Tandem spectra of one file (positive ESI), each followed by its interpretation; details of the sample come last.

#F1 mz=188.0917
strong (>30%): 84.0446 [C4H6NO+]
medium (5-30%): 61.0289 [C2H5O2+] 85.0286 [C4H5O2+] 87.0442 [C4H7O2+] 126.0551 [C6H8NO2+ (loss of C2H6O2)] 128.0706 [C6H10NO2+ (loss of C2H4O2)] 188.0919 [precursor]
weak (<5%): 59.0496 110.0602 132.0888
Assignment: The ion is C8H14NO4+. Confidence 1.00. RT 6.9 min.

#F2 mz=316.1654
strong (>30%): 171.1130 [C8H15N2O2+] 298.1552 [C17H20N3O2+ (loss of H2O)] 316.1660 [precursor]
medium (5-30%): 130.0653 [C9H8N+] 146.0602 [C9H8NO+] 155.1182 [C8H15N2O+] 157.0761 [C10H9N2+] 175.0868 [C10H11N2O+] 243.1495 [C15H19N2O+ (loss of C2H3NO2)] 270.1605 [C16H20N3O+ (loss of CH2O2)]
Assignment: C17H21N3O3, [M+H]+, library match (level 2). SMILES CC(C)CC1NC(=O)C2CC3(O)c4ccccc4NC3N2C1=O Isomers are not excluded. RT 7.0 min.

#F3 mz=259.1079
strong (>30%): 170.0966 [C12H12N+ (loss of C2H3NO3)] 216.1022 [C13H14NO2+ (loss of HNCO)] 259.1079 [precursor]
medium (5-30%): 91.0543 [C7H7+] 103.0543 [C8H7+] 107.0491 [C7H7O+] 131.0493 [C9H7O+] 168.0809 [C12H10N+ (loss of C2H5NO3)] 213.1024 [C13H13N2O+ (loss of CH2O2)]
weak (<5%): 242.0814 [C14H12NO3+ (loss of NH3)]
Assignment: C14H15N2O3+; most likely C14H14N2O3 as [M+H]+. No structure assigned. Confidence 0.96. RT 7.0 min.
Candidates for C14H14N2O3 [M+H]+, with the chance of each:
- NC(=O)c1ccn(C(Cc2ccccc2)C(=O)O)c1 (in silico) 13%
- other 87%

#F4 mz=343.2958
strong (>30%): 114.0915 [C6H12NO+] 343.2959 [precursor]
medium (5-30%): 72.0811 [C4H10N+] 284.2585 [C17H34NO2+ (loss of C2H5NO)]
weak (<5%): 70.0654 72.0447 [C3H6NO+] 86.0965 [C5H12N+] 184.1700 212.2008 [C13H26NO+] 230.2110
Assignment: The ion is C19H39N2O3+. Confidence 0.99. RT 7.1 min.

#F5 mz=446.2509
strong (>30%): 74.0604 [C3H8NO+] 86.0966 [C5H12N+] 186.1126 [C9H16NO3+] 233.1498 [C10H21N2O4+]
medium (5-30%): 132.1020 [C6H14NO2+] 168.1020 [C9H14NO2+] 187.1444 [C9H19N2O2+] 214.1076 [C10H16NO4+] 215.1393 [C10H19N2O3+] 315.1553 [C14H23N2O6+]
Assignment: C20H36N3O8+; most likely C20H35N3O8 as [M+H]+. No structure assigned. Confidence 0.99. RT 7.2 min.
Candidates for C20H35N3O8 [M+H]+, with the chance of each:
- CCC(C)C(NC(=O)C(NC(=O)C(NC(=O)CCC(=O)O)C(C)CC)C(C)O)C(=O)O (in silico) 17%
- other 83%

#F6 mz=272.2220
strong (>30%): 74.0604 [C3H8NO+] 92.0707 [C3H10NO2+] 254.2117 [C15H28NO2+ (loss of H2O)]
medium (5-30%): 81.0701 [C6H9+] 140.1071 167.0858 272.2224 [precursor]
weak (<5%): 69.0703 [C5H9+] 83.0858 [C6H11+] 95.0856 [C7H11+]
Assignment: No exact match. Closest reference: 3-hydroxylauroyl homoserine, CCCCCCCCCC(O)CC(=O)NC(CCO)C(=O)O ([M+H-H2O]+ 300.2169), shifted by -27.9949 (-CO). That gives C15H30NO3+. The link is tentative. RT 7.2 min.

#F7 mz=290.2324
strong (>30%): 74.0604 [C3H8NO+] 92.0707 [C3H10NO2+] 254.2116 [C15H28NO2+ (loss of 2 H2O)] 272.2224 [C15H30NO3+ (loss of H2O)]
medium (5-30%): 58.0657 [C3H8N+] 81.0702 [C6H9+] 144.1020 [C7H14NO2+] 272.1284
weak (<5%): 95.0855 [C7H11+] 121.1013
Assignment: C15H32NO4+; most likely C15H31NO4 as [M+H]+. No structure assigned. Confidence 0.94. RT 7.2 min.

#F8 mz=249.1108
strong (>30%): 249.1120 [precursor]
medium (5-30%): 129.0699 [C10H9+] 131.0853 [C10H11+] 159.0809 [C11H11O+ (loss of C3H6O3)] 161.0960 [C11H13O+ (loss of C3H4O3)] 171.0803 [C12H11O+ (loss of C2H6O3)] 187.0755 [C12H11O2+ (loss of C2H6O2)] 189.0911 [C12H13O2+ (loss of C2H4O2)] 204.0782 [C12H12O3+•] 231.1014 [C14H15O3+ (loss of H2O)]
Assignment: The ion is C14H17O4+. Confidence 1.00. RT 7.2 min.

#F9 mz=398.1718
strong (>30%): 227.1181 [C14H15N2O+] 255.1131 [C15H15N2O2+]
medium (5-30%): 70.0655 [C4H8N+] 130.0657 [C9H8N+] 283.1078 [C16H15N2O3+] 398.1721 [precursor]
weak (<5%): 116.0707 188.0739 189.0771 255.1402
Assignment: C21H24N3O5+; most likely C21H23N3O5 as [M+H]+. No structure assigned. Likely class: Carboxylic acids and derivatives. Confidence 0.95. RT 7.2 min.

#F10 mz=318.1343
strong (>30%): 103.0390 [C4H7O3+] 228.1022 [C14H14NO2+ (loss of C3H6O3)] 240.1021 [C15H14NO2+ (loss of C2H6O3)] 258.1129 [C15H16NO3+ (loss of C2H4O2)] 318.1332 [precursor]
medium (5-30%): 182.0970 [C13H12N+] 194.0968 [C14H12N+] 212.1076 [C14H14NO+] 216.1022 [C13H14NO2+] 254.1176 [C16H16NO2+ (loss of CH2O2 + H2O)]
Assignment: C17H20NO5+; most likely C17H19NO5 as [M+H]+. No structure assigned. Confidence 0.91. RT 7.2 min.

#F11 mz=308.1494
strong (>30%): 120.0809 [C8H10N+]
medium (5-30%): 143.0704 [C7H11O3+] 166.0865 [C9H12NO2+] 244.1334 [C15H18NO2+ (loss of CH2O2 + H2O)] 262.1440 [C15H20NO3+ (loss of CH2O2)]
weak (<5%): 69.0703 [C5H9+] 125.0596 290.1390
Assignment: C16H22NO5+; most likely C16H21NO5 as [M+H]+. No structure assigned. Likely class: Carboxylic acids and derivatives. Confidence 1.00. RT 7.2 min.
Candidates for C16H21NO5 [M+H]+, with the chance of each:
- 7-[[(1S)-1-carboxy-2-phenylethyl]amino]-7-oxoheptanoic acid, O=C(O)CCCCCC(=O)NC(Cc1ccccc1)C(=O)O (in silico) 23%
- other 77%

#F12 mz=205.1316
strong (>30%): 81.0338 [C5H5O+] 178.1204 [C9H17NNaO+ (loss of HCN)] 181.9931 205.1323 [precursor]
medium (5-30%): 140.9669 145.1013 158.9772 162.0921 163.9690 188.0713
Assignment: The ion is C10H18N2NaO+. Another ion of the same compound would help confirm this. Confidence 0.98. RT 7.3 min.

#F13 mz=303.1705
strong (>30%): 267.1494 [C17H19N2O+ (loss of 2 H2O)] 303.1705 [precursor]
medium (5-30%): 213.1388 [C14H17N2+ (loss of C3H6O3)] 225.1390 [C15H17N2+ (loss of C2H6O3)] 239.1549 [C16H19N2+ (loss of CH2O2 + H2O)] 285.1600 [C17H21N2O2+ (loss of H2O)]
weak (<5%): 122.0842 [C7H10N2+•] 148.0994 176.0946 [C10H12N2O+•] 241.1332 [C15H17N2O+ (loss of C2H6O2)]
Assignment: C17H23N2O3+; most likely C17H22N2O3 as [M+H]+. No structure assigned. Confidence 0.99. RT 7.3 min.

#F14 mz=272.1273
strong (>30%): 272.1284 [precursor]
medium (5-30%): 87.0443 [C4H7O2+] 90.0550 [C3H8NO2+] 141.0697 [C11H9+] 168.0806 [C12H10N+] 186.0916 [C12H12NO+ (loss of C4H6O2)] 209.1176 226.1237 [C15H16NO+ (loss of CH2O2)] 236.1069 [C16H14NO+ (loss of 2 H2O)] 254.1177 [C16H16NO2+ (loss of H2O)]
Assignment: The ion is C16H18NO3+. Confidence 0.99. RT 7.3 min.

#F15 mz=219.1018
strong (>30%): 174.0677 [C11H10O2+•] 189.0911 [C12H13O2+ (loss of CH2O)] 201.0910 [C13H13O2+ (loss of H2O)] 219.1015 [precursor]
medium (5-30%): 129.0699 [C10H9+ (loss of C3H6O3)] 131.0856 [C10H11+ (loss of C3H4O3)] 141.0699 [C11H9+ (loss of C2H6O3)] 157.0649 [C11H9O+ (loss of C2H6O2)] 159.0806 [C11H11O+ (loss of C2H4O2)] 169.0648 [C12H9O+ (loss of CH6O2)]
Assignment: The ion is C13H15O3+. Confidence 1.00. RT 7.4 min.

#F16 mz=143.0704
strong (>30%): 55.0548 [C4H7+ (loss of C3H4O3)] 73.0651 [C4H9O+ (loss of C3H2O2)] 79.0181 [C5H3O+ (loss of C2H8O2)] 83.0493 [C5H7O+ (loss of C2H4O2)] 97.0649 [C6H9O+ (loss of CH2O2)] 111.0441 [C6H7O2+ (loss of CH4O)] 115.0754 [C6H11O2+ (loss of CO)]
medium (5-30%): 70.0129 88.0233 129.0547 [C6H9O3+ (loss of CH2)]
Assignment: The ion is C7H11O3+. May be an in-source fragment. Confidence 1.00. RT 7.4 min.

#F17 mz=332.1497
strong (>30%): 103.0390 [C4H7O3+] 224.1074 [C15H14NO+] 236.1071 [C16H14NO+ (loss of C2H8O4)] 242.1178 [C15H16NO2+ (loss of C3H6O3)] 254.1178 [C16H16NO2+ (loss of C2H6O3)] 272.1283 [C16H18NO3+ (loss of C2H4O2)] 332.1497 [precursor]
medium (5-30%): 87.0442 [C4H7O2+] 168.0809 [C12H10N+] 296.1283 [C18H18NO3+ (loss of 2 H2O)]
Assignment: C18H22NO5+; most likely C18H21NO5 as [M+H]+. No structure assigned. Confidence 0.92. RT 7.4 min.

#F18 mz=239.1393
strong (>30%): 150.1280 [C10H16N+ (loss of C2H3NO3)] 196.1334 [C11H18NO2+ (loss of HNCO)]
medium (5-30%): 69.0703 [C5H9+] 82.0654 [C5H8N+] 85.0286 [C4H5O2+] 94.0652 [C6H8N+] 113.0233 [C5H5O3+] 125.0711 [C6H9N2O+] 193.1340 [C11H17N2O+ (loss of CH2O2)] 239.1398 [precursor]
Assignment: Tentative composition C12H19N2O3+. Another ion of the same compound would help confirm this. Confidence 0.62. RT 7.5 min.

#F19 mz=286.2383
strong (>30%): 60.0449 [C2H6NO+] 268.2274 [C16H30NO2+ (loss of H2O)]
medium (5-30%): 67.0547 [C5H7+] 69.0703 [C5H9+] 81.0702 [C6H9+] 95.0856 [C7H11+] 109.1013 [C8H13+] 208.2061 [C14H26N+ (loss of C2H6O3)] 226.2168 [C14H28NO+ (loss of C2H4O2)] 250.2167 [C16H28NO+ (loss of 2 H2O)]
Assignment: C16H32NO3+; most likely C16H31NO3 as [M+H]+. No structure assigned. Confidence 0.70. RT 7.5 min.

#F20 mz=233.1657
strong (>30%): 105.0699 [C8H9+] 120.0809 [C8H10N+] 188.1435 [C13H18N+ (loss of CH3NO)] 233.1666 [precursor]
medium (5-30%): 72.0811 [C4H10N+] 86.0965 [C5H12N+] 132.0808 [C9H10N+] 132.9584 145.1015 [C11H13+ (loss of C3H8N2O)] 191.9722
Assignment: The ion is C14H21N2O+. Likely class: Carboxylic acids and derivatives. Confidence 0.99. RT 7.5 min.

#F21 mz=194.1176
strong (>30%): 138.0550 [C7H8NO2+ (loss of C4H8)] 194.1177 [precursor]
medium (5-30%): 82.0654 [C5H8N+] 94.0652 [C6H8N+] 148.1121 [C10H14N+ (loss of CH2O2)]
weak (<5%): 110.0602 [C6H8NO+ (loss of C5H8O)] 113.0597 [C6H9O2+ (loss of C5H7N)] 152.0704 [C8H10NO2+ (loss of C3H6)] 170.9734 180.0654
Assignment: The ion is C11H16NO2+. May be an in-source fragment. Confidence 1.00. RT 7.5 min.

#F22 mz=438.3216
strong (>30%): 298.2024 [C16H28NO4+] 338.2333 [C19H32NO4+] 438.3221 [precursor]
medium (5-30%): 70.0655 [C4H8N+] 72.0812 [C4H10N+] 85.0649 [C5H9O+] 86.0966 [C5H12N+] 116.0704 [C5H10NO2+] 123.0043 195.1382 [C12H19O2+]
Assignment: Level 4: C25H44NO5+. RT 7.5 min.

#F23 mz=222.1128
strong (>30%): 82.0653 [C5H8N+] 110.0601 [C6H8NO+] 138.0550 [C7H8NO2+ (loss of C5H8O)] 148.1122 [C10H14N+ (loss of C2H2O3)] 194.1177 [C11H16NO2+ (loss of CO)]
medium (5-30%): 94.0652 [C6H8N+] 98.9755 113.0597 [C6H9O2+] 116.9859 222.1125 [precursor]
Assignment: C12H16NO3+; most likely C12H15NO3 as [M+H]+. No structure assigned. Confidence 0.80. RT 7.5 min.
Candidates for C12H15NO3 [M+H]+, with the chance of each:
- CCC(C)C1C(=O)OCc2ccc(C=O)n21 42%
- Cc1ccc(C=O)n1C1C(=O)OC(C)C1C (in silico) 3%
- other 55%

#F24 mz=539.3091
strong (>30%): 70.0655 [C4H8N+] 229.1550 [C11H21N2O3+] 326.2077 [C16H28N3O4+]
medium (5-30%): 86.0965 [C5H12N+] 98.0601 [C5H8NO+] 126.0549 [C6H8NO2+]
weak (<5%): 120.0808 186.1122 195.1122 311.1613
Assignment: C26H43N4O8+; most likely C26H42N4O8 as [M+H]+. No structure assigned. Likely class: Polypeptides. Confidence 0.99. RT 7.6 min.

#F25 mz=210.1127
strong (>30%): 168.1021 [C9H14NO2+ (loss of C2H2O)] 196.0969 [C10H14NO3+ (loss of CH2)] 210.1126 [precursor]
Assignment: C11H16NO3+; most likely C11H15NO3 as [M+H]+. No structure assigned. Likely class: Pyridines and derivatives. Confidence 0.99. RT 7.6 min.

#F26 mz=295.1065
strong (>30%): 221.1074 [C15H13N2+ (loss of C2H2O3)] 223.1233 [C15H15N2+ (loss of C2O3)] 249.1021 [C16H13N2O+ (loss of CH2O2)] 267.1131 [C16H15N2O2+ (loss of CO)]
medium (5-30%): 108.0445 [C6H6NO+] 130.0653 [C9H8N+] 156.0812 [C11H10N+] 200.0701 [C12H10NO2+ (loss of C5H5NO)] 251.1182 [C16H15N2O+ (loss of CO2)] 295.1092 [precursor]
Assignment: C17H15N2O3+; most likely C17H14N2O3 as [M+H]+. No structure assigned. Confidence 0.94. RT 7.6 min.
Candidates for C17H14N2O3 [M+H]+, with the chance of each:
- O=Cc1ccc2n1C(Cc1c[nH]c3ccccc13)C(=O)OC2 18%
- O=Cc1ccc2n1C(C(=O)O)Cc1c([nH]c3ccccc13)C2 (in silico) 4%
- other 78%

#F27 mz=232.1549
strong (>30%): 72.0811 [C4H10N+] 86.0966 [C5H12N+] 118.0863 [C5H12NO2+] 186.1490 [C10H20NO2+ (loss of CH2O2)]
medium (5-30%): 132.1020 [C6H14NO2+]
weak (<5%): 55.0547 [C4H7+] 168.0669 186.0914 214.1439 [C11H20NO3+ (loss of H2O)] 232.1545 [precursor]
Assignment: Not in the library, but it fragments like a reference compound (CCCC(NC(=O)CC)C(=O)O) offset by +58.0419 = +C3H6O. So [M+H]+ of C11H21NO4. The link is tentative. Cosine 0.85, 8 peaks. RT 7.6 min.

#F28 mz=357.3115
strong (>30%): 114.0915 [C6H12NO+] 357.3116 [precursor]
medium (5-30%): 72.0812 [C4H10N+] 298.2744 [C18H36NO2+ (loss of C2H5NO)]
weak (<5%): 72.0449 [C3H6NO+] 74.0605 226.2170 [C14H28NO+] 244.2274 254.2122 280.2637
Assignment: The ion is C20H41N2O3+. Confidence 0.99. RT 7.6 min.
Candidates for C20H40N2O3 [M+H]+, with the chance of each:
- CC(=O)NCCCCNCCCCCCCCCCCCCC(=O)O (in silico) 13%
- other 87%

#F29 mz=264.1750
strong (>30%): 91.0543 [C7H7+ benzyl/tropylium] 105.0700 [C8H9+] 117.0699 [C9H9+] 233.1327 [C18H17+ (loss of CH5N)] 264.1749 [precursor]
medium (5-30%): 70.0656 [C4H8N+] 155.0856 [C12H11+] 191.0855 [C15H11+ (loss of C4H11N)] 205.1015 [C16H13+ from *C=C1c2ccccc2CCc2ccccc21] 218.1091 [C17H14+•]
Assignment: Nortriptyline, C19H21N, [M+H]+, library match (level 2). SMILES CNCCC=C1c2ccccc2CCc2ccccc21 A positional isomer or stereoisomer could give the same spectrum. Class: Benzenoids > Dibenzocycloheptenes. RT 7.6 min.

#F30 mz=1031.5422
strong (>30%): 71.0495 [C4H7O+] 85.0286 [C4H5O2+] 129.0548 [C6H9O3+]
medium (5-30%): 69.0703 [C5H9+] 83.0494 [C5H7O+] 109.0650 [C7H9O+] 111.0442 [C6H7O2+] 115.0755 [C6H11O2+] 253.1955 [C19H25+] 271.2061 [C19H27O+]
Assignment: The ion is C51H83O21+. Likely class: Steroids and steroid derivatives. Confidence 1.00. RT 7.6 min.

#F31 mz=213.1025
strong (>30%): 168.0809 [C12H10N+ (loss of CH3NO)] 195.0918 [C13H11N2+ (loss of H2O)] 196.0758 [C13H10NO+ (loss of NH3)] 213.1024 [precursor]
medium (5-30%): 70.0291 [C3H4NO+] 170.0968 [C12H12N+ (loss of HNCO)] 185.1076 [C12H13N2+ (loss of CO)]
weak (<5%): 121.0075 139.0184 172.0186
Assignment: C13H13N2O+; most likely C13H12N2O as [M+H]+. No structure assigned. Confidence 0.86. RT 7.7 min.
Candidates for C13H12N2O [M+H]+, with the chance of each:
- 2-(1H-indol-3-yl)-2,3-dihydro-1H-pyridin-4-one, O=C1C=CNC(c2c[nH]c3ccccc23)C1 6%
- 1-(4,9-dihydro-3H-pyrido[3,4-b]indol-1-yl)ethanone, CC(=O)C1=NCCc2c1[nH]c1ccccc21 4%
- other 90%

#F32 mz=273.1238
strong (>30%): 184.1122 [C13H14N+ (loss of C2H3NO3)] 230.1178 [C14H16NO2+ (loss of HNCO)]
medium (5-30%): 82.0654 [C5H8N+] 86.0966 [C5H12N+] 91.0543 [C7H7+] 103.0543 [C8H7+] 131.0492 [C9H7O+] 227.1186 [C14H15N2O+ (loss of CH2O2)] 273.1235 [precursor]
weak (<5%): 182.0966 [C13H12N+ (loss of C2H5NO3)]
Assignment: C15H17N2O3+; most likely C15H16N2O3 as [M+H]+. No structure assigned. Confidence 1.00. RT 7.8 min.

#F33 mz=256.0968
strong (>30%): 182.0966 [C13H12N+ (loss of C2H2O3)] 210.0916 [C14H12NO+ (loss of CH2O2)] 228.1021 [C14H14NO2+ (loss of CO)]
medium (5-30%): 132.9584 165.0701 [C13H9+ (loss of C2H5NO3)] 191.9716
weak (<5%): 150.9691 173.9611 180.0806 256.0963 [precursor]
Assignment: The ion is C15H14NO3+. Confidence 0.99. RT 7.8 min.
Candidates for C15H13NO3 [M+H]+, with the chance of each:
- O=Cc1ccc2n1C(Cc1ccccc1)C(=O)OC2 38%
- other 62%

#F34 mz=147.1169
strong (>30%): 105.0700 [C8H9+ (loss of C3H6)] 119.0857 [C9H11+ (loss of C2H4)] 147.1170 [precursor]
medium (5-30%): 91.0543 [C7H7+ (loss of C4H8)]
weak (<5%): 55.0548 67.0547 [C5H7+ (loss of C6H8)] 69.0702 79.0545 81.0701 [C6H9+ (loss of C5H6)] 145.1013
Assignment: The ion is C11H15+. Confidence 1.00. RT 7.8 min.

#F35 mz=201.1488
strong (>30%): 81.0702 [C6H9+] 123.1169 [C9H15+ (loss of C2H6O3)] 147.1170 [C11H15+ (loss of 3 H2O)] 165.1276 [C11H17O+ (loss of 2 H2O)]
medium (5-30%): 67.0547 [C5H7+] 91.0544 [C7H7+] 105.0700 [C8H9+ (loss of C3H12O3)] 107.0855 [C8H11+ (loss of C3H10O3)] 119.0855 [C9H11+ (loss of C2H10O3)] 121.1012 [C9H13+ (loss of C2H8O3)]
Assignment: C11H21O3+; most likely C11H20O3 as [M+H]+. No structure assigned. Confidence 0.87. RT 7.8 min.

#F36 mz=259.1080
strong (>30%): 154.0654 [C11H8N+] 156.0810 [C11H10N+] 170.0966 [C12H12N+ (loss of C2H3NO3)] 196.0759 [C13H10NO+ (loss of CH5NO2)] 200.0707 [C12H10NO2+ (loss of C2H5NO)] 213.1023 [C13H13N2O+ (loss of CH2O2)] 242.0814 [C14H12NO3+ (loss of NH3)] 259.1082 [precursor]
medium (5-30%): 144.0808 [C10H10N+] 224.0714 [C14H10NO2+ (loss of H2O + NH3)]
Assignment: The ion is C14H15N2O3+. Confidence 0.99. RT 7.8 min.

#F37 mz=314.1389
strong (>30%): 121.0649 [C8H9O+] 177.0548 [C10H9O3+]
medium (5-30%): 145.0285 [C9H5O2+] 314.1390 [precursor]
weak (<5%): 93.0700
Assignment: The ion is C18H20NO4+. Confidence 1.00. RT 7.8 min.

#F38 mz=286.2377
strong (>30%): 88.0758 [C4H10NO+] 106.0864 [C4H12NO2+] 286.2379 [precursor]
medium (5-30%): 70.0655 [C4H8N+] 223.1331 225.1853 [C14H25O2+ (loss of C2H7NO)] 268.2272 [C16H30NO2+ (loss of H2O)]
weak (<5%): 81.0701 83.0857 90.0550
Assignment: The ion is C16H32NO3+. Confidence 1.00. RT 7.8 min.

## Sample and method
Organism: Bacteroides thetaiotaomicron
Acquired on: Q Exactive
Preparation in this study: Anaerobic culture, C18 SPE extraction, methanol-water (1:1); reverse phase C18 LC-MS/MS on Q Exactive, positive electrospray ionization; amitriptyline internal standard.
Extract: C18 SPE, methanol-water (1:1)
Method: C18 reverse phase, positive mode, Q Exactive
Time: 72 h
Medium: PSB
Treatment: Fries extract
Strain: VPI-5482
Title: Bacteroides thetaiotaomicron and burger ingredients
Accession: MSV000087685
